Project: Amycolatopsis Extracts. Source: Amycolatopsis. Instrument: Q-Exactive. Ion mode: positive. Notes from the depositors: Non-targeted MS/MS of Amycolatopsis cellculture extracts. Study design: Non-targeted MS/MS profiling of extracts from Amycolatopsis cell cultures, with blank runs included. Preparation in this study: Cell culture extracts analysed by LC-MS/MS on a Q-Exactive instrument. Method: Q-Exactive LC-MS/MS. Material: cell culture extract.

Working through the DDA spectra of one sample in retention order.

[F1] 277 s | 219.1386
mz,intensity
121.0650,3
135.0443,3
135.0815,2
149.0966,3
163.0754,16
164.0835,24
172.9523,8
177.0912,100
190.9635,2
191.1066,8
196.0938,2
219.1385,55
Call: Ion formula C14H19O2+; adduct and structure open.
Candidates for C14H18O2 [M+H]+, with the chance of each: 2,2,7,7-tetramethyl-3,6-dihydrofuro[3,2-g][1]benzofuran, CC1(C)Cc2ccc3c(c2O1)OC(C)(C)C3 (0.12); 3,8-dimethyl-2,3,4,7,8,9-hexahydropyrano[2,3-g]chromene, CC1COc2cc3c(cc2C1)OCC(C)C3 (0.05); 2,2-dimethyl-7-(2-methylprop-2-enoxy)-3H-1-benzofuran, C=C(C)COc1cccc2c1OC(C)(C)C2 (0.04); none of these (0.79)
Peak assignments: 163.0754 C10H11O2+ (C4H8 lost); 164.0835 C10H12O2+•; 177.0912 C11H13O2+ (C3H6 lost); 191.1066 C12H15O2+ (C2H4 lost); 219.1385 precursor

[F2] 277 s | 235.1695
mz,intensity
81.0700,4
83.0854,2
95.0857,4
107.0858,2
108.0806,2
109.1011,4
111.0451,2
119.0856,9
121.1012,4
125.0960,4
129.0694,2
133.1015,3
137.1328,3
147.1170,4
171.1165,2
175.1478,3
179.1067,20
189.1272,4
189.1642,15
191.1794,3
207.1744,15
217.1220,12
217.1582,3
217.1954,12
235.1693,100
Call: Ion formula C15H23O2+; adduct and structure open.
Peak assignments: 81.0700 C6H9+ (C9H14O2 lost); 83.0854 C6H11+ (C9H12O2 lost); 95.0857 C7H11+ (C8H12O2 lost); 107.0858 C8H11+ (C7H12O2 lost); 109.1011 C8H13+ (C7H10O2 lost); 111.0451 C6H7O2+ (C9H16 lost); 119.0856 C9H11+ (C6H12O2 lost); 121.1012 C9H13+ (C6H10O2 lost); 125.0960 C8H13O+ (C7H10O lost); 129.0694 C10H9+ (C5H14O2 lost); 133.1015 C10H13+ (C5H10O2 lost); 137.1328 C10H17+ (C5H6O2 lost); 147.1170 C11H15+ (C4H8O2 lost); 171.1165 C13H15+ (C2H8O2 lost); 175.1478 C13H19+ (C2H4O2 lost); 179.1067 C11H15O2+ (C4H8 lost); 189.1272 C13H17O+ (C2H6O lost); 189.1642 C14H21+ (CH2O2 lost); 191.1794 C14H23+ (CO2 lost); 207.1744 C14H23O+ (CO lost); 217.1582 C15H21O+ (H2O lost); 235.1693 precursor

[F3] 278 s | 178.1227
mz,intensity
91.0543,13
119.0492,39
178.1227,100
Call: Ion formula C11H16NO+; adduct and structure open.
Candidates for C11H16NO [M]+, with the chance of each: trimethyl(phenacyl)azanium, C[N+](C)(C)CC(=O)c1ccccc1 (0.28); (2-formylphenyl)methyl-trimethylazanium, C[N+](C)(C)Cc1ccccc1C=O (0.18); [(E)-2-(4-hydroxyphenyl)ethenyl]-trimethylazanium, C[N+](C)(C)C=Cc1ccc(O)cc1 (0.13); trimethyl-(4-methylbenzoyl)azanium, Cc1ccc(C(=O)[N+](C)(C)C)cc1 (0.05); none of these (0.36)
Peak assignments: 91.0543 C7H7+ (C4H9NO lost); 119.0492 C8H7O+ (C3H9N lost); 178.1227 precursor

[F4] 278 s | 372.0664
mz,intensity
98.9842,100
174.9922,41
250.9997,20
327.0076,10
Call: Unassigned.

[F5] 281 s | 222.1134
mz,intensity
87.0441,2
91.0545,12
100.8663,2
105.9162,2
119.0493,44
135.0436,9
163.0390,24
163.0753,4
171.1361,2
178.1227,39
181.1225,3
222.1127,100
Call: Ion formula C12H16NO3+; adduct and structure open.
Peak assignments: 87.0441 C4H7O2+ (C8H9NO lost); 91.0545 C7H7+ (C5H9NO3 lost); 119.0493 C8H7O+ (C4H9NO2 lost); 135.0436 C8H7O2+ (C4H9NO lost); 163.0390 C9H7O3+ (C3H9N lost); 163.0753 C10H11O2+ (C2H5NO lost); 178.1227 C11H16NO+ (CO2 lost); 222.1127 precursor

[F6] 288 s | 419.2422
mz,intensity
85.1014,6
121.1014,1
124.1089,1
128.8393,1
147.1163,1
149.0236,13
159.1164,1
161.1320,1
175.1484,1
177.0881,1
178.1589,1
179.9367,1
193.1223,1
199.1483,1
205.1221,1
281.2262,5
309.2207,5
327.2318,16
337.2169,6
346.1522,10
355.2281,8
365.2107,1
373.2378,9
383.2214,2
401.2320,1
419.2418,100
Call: Ion C23H32N4NaO2+, likely [M+Na]+ of C23H32N4O2; structure open. Class: Benzene and substituted derivatives. This ion alone may not settle the call.
Peak assignments: 85.1014 C6H13+; 121.1014 C9H13+; 124.1089 C6H15NNa+; 147.1163 C11H15+; 159.1164 C12H15+; 161.1320 C12H17+; 175.1484 C13H19+; 177.0881 C9H14NaO2+; 178.1589 C12H20N+; 193.1223 C12H17O2+; 199.1483 C15H19+; 205.1221 C13H17O2+; 281.2262 C21H29+ (C2H3N4NaO2 lost); 346.1522 C19H21N3NaO2+ (C4H11N lost); 373.2378 C22H30N4Na+ (CH2O2 lost); 401.2320 C23H30N4NaO+ (H2O lost); 419.2418 precursor

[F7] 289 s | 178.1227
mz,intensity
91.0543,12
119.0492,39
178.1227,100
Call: Ion formula C11H16NO+; adduct and structure open.
Peak assignments: 91.0543 C7H7+ (C4H9NO lost); 119.0492 C8H7O+ (C3H9N lost); 178.1227 precursor

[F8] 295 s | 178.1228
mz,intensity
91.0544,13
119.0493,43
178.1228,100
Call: Ion formula C11H16NO+; adduct and structure open.
Candidates for C11H16NO [M]+, with the chance of each: trimethyl(phenacyl)azanium, C[N+](C)(C)CC(=O)c1ccccc1 (0.15); (2-formylphenyl)methyl-trimethylazanium, C[N+](C)(C)Cc1ccccc1C=O (0.05); none of these (0.80)
Peak assignments: 91.0544 C7H7+ (C4H9NO lost); 119.0493 C8H7O+ (C3H9N lost); 178.1228 precursor

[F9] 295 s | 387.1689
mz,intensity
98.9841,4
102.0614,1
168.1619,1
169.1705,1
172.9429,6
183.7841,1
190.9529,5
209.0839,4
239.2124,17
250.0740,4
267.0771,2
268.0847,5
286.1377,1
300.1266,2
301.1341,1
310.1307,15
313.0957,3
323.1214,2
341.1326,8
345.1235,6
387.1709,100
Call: Unknown.

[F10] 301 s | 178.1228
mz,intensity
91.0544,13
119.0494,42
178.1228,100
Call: Ion formula C11H16NO+; adduct and structure open.
Candidates for C11H16NO [M]+, with the chance of each: trimethyl(phenacyl)azanium, C[N+](C)(C)CC(=O)c1ccccc1 (0.28); (2-formylphenyl)methyl-trimethylazanium, C[N+](C)(C)Cc1ccccc1C=O (0.18); [(E)-2-(4-hydroxyphenyl)ethenyl]-trimethylazanium, C[N+](C)(C)C=Cc1ccc(O)cc1 (0.13); trimethyl-(4-methylbenzoyl)azanium, Cc1ccc(C(=O)[N+](C)(C)C)cc1 (0.05); none of these (0.36)
Peak assignments: 91.0544 C7H7+ (C4H9NO lost); 119.0494 C8H7O+ (C3H9N lost); 178.1228 precursor

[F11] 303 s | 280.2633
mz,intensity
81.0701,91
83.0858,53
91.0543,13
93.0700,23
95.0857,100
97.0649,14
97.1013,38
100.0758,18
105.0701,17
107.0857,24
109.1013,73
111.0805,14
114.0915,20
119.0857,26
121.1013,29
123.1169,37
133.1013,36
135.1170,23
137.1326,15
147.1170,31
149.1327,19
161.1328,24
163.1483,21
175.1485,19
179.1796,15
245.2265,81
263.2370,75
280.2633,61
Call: Ion formula C18H34NO+; adduct and structure open. Class: Fatty Acyls.
Peak assignments: 81.0701 C6H9+ (C12H25NO lost); 83.0858 C6H11+ (C12H23NO lost); 91.0543 C7H7+ (C11H27NO lost); 93.0700 C7H9+ (C11H25NO lost); 95.0857 C7H11+ (C11H23NO lost); 97.0649 C6H9O+ (C12H25N lost); 97.1013 C7H13+ (C11H21NO lost); 100.0758 C5H10NO+ (C13H24 lost); 105.0701 C8H9+ (C10H25NO lost); 107.0857 C8H11+ (C10H23NO lost); 109.1013 C8H13+ (C10H21NO lost); 111.0805 C7H11O+ (C11H23N lost); 114.0915 C6H12NO+ (C12H22 lost); 119.0857 C9H11+ (C9H23NO lost); 121.1013 C9H13+ (C9H21NO lost); 123.1169 C9H15+ (C9H19NO lost); 133.1013 C10H13+ (C8H21NO lost); 135.1170 C10H15+ (C8H19NO lost); 137.1326 C10H17+ (C8H17NO lost); 147.1170 C11H15+ (C7H19NO lost); 149.1327 C11H17+ (C7H17NO lost); 163.1483 C12H19+ (C6H15NO lost); 179.1796 C13H23+ (C5H11NO lost); 245.2265 C18H29+ (H2O + NH3 lost); 263.2370 C18H31O+ (NH3 lost); 280.2633 precursor

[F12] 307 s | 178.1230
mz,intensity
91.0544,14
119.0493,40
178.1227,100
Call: Ion formula C11H16NO+; adduct and structure open.
Candidates for C11H16NO [M]+, with the chance of each: trimethyl(phenacyl)azanium, C[N+](C)(C)CC(=O)c1ccccc1 (0.28); (2-formylphenyl)methyl-trimethylazanium, C[N+](C)(C)Cc1ccccc1C=O (0.18); [(E)-2-(4-hydroxyphenyl)ethenyl]-trimethylazanium, C[N+](C)(C)C=Cc1ccc(O)cc1 (0.13); trimethyl-(4-methylbenzoyl)azanium, Cc1ccc(C(=O)[N+](C)(C)C)cc1 (0.05); none of these (0.36)
Peak assignments: 91.0544 C7H7+ (C4H9NO lost); 119.0493 C8H7O+ (C3H9N lost); 178.1227 precursor
